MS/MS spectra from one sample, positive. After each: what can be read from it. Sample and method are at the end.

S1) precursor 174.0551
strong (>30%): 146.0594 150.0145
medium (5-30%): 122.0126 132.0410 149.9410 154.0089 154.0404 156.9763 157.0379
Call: Ion formula C10H8NO2+; adduct and structure open. Elutes at 2.2 min.
Assigned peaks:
146.0594 C9H8NO+ (loss of CO)
Chance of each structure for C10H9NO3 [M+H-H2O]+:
0.30 (2-oxo-2,3-dihydro-1H-indol-3-yl)acetic acid, O=C(O)CC1C(O)=Nc2ccccc21
0.70 other

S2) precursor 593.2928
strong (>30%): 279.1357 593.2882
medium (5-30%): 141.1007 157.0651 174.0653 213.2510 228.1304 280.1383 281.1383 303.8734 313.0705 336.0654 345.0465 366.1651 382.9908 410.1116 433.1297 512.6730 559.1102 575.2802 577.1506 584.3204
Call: Formula C29H34F2N10O2 ([M+H]+), rings plus double bonds: 17. No structure assigned. Elutes at 2.3 min.
Assigned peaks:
228.1304 C11H16F2N3+
336.0654 C15H7FN7O2+
433.1297 C19H14FN10O2+
575.2802 C29H33F2N10O+ (loss of H2O)
593.2882 precursor

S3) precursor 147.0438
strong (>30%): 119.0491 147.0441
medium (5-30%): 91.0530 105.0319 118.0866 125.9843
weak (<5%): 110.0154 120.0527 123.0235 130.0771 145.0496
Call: Ion formula C9H7O2+; adduct and structure open. Possibly formed in the source. Elutes at 2.8 min.
Assigned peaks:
119.0491 C8H7O+ (loss of CO)
147.0441 precursor

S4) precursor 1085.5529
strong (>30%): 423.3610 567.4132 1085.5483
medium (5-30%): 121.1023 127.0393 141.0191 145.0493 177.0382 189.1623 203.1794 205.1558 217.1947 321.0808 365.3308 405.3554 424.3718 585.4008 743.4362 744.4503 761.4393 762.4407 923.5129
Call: Ion formula C54H85O22+; adduct and structure open. Class: Prenol lipids. Elutes at 4.8 min.
Assigned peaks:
127.0393 C6H7O3+
141.0191 C6H5O4+
145.0493 C6H9O4+
203.1794 C15H23+
217.1947 C16H25+
321.0808 C12H17O10+
405.3554 C23H49O5+
423.3610 C30H47O+
424.3718 C30H48O+•
743.4362 C42H63O11+
762.4407 C38H66O15+•
923.5129 C52H75O14+
1085.5483 precursor
Chance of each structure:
0.39 CC1=C(O)C(=O)CC(OC2CC(C)(C)CC3C4=CCC5C6(C)CCC(OC7OC(C(=O)O)C(O)C(O)C7OC7OC(CO)C(O)C(O)C7OC7OC(CO)C(O)C(O)C7O)C(C)(CO)C6CCC5(C)C4(C)CCC23C)O1 as [M+H]+
0.09 CC1=C(O)C(=O)CC(OC23CCC(C)(C)CC2C2=CCC4C5(C)CCC(OC6OC(C(=O)O)C(O)C(O)C6OC6OC(CO)C(O)C(O)C6OC6OC(CO)C(O)C(O)C6O)C(C)(CO)C5CCC4(C)C2(C)CC3C)O1 as [M+H]+
0.04 CC1OC(OC2C(OC3C(OC4CCC5(C)C(CCC6(C)C5CC=C5C7CC(C)(C)CCC7(C(=O)OC7OC(CO)C(O)C(O)C7O)CCC56C)C4(C)C)OC(C(=O)O)C(O)C3O)OC(CO)C(O)C2O)C(O)C(O)C1O as [M+H-H2O]+
0.04 Cyaonoside A, CC1OC(OC2C(O)C(C(=O)O)OC(OC3CCC4(C)C(CCC5(C)C4CC=C4C6CC(C)(C)CCC6(C(=O)OC6OC(CO)C(O)C(O)C6O)CCC45C)C3(C)C)C2OC2OC(CO)C(O)C(O)C2O)C(O)C(O)C1O as [M+H-H2O]+
0.44 other

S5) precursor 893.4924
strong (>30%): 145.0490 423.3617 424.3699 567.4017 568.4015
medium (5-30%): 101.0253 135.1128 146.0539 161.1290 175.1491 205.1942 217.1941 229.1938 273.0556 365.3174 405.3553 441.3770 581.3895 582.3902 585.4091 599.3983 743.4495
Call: Ion formula C47H73O16+; adduct and structure open. Elutes at 5.1 min.
Assigned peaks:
145.0490 C6H9O4+
175.1491 C13H19+
205.1942 C15H25+
217.1941 C16H25+
423.3617 C30H47O+
424.3699 C30H48O+•
567.4017 C36H55O5+
581.3895 C29H57O11+
599.3983 C29H59O12+
743.4495 C46H63O8+
Chance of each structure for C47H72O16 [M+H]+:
0.21 Soyasaponin gamma-A, CC1=C(O)C(=O)CC(OC2CC(C)(C)CC3C4=CCC5C6(C)CCC(OC7OC(C(=O)O)C(O)C(O)C7OC7OCC(O)C(O)C7O)C(C)(CO)C6CCC5(C)C4(C)CCC23C)O1
0.79 other

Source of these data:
Organism or sample type: Homo sapiens
Instrument: impact
Extract: ethanol-water (9:1)
Method: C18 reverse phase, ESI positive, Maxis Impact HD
Material: feces
Clinical group: healthy
Time: day 2
Data set: Malawi Legume Study
MassIVE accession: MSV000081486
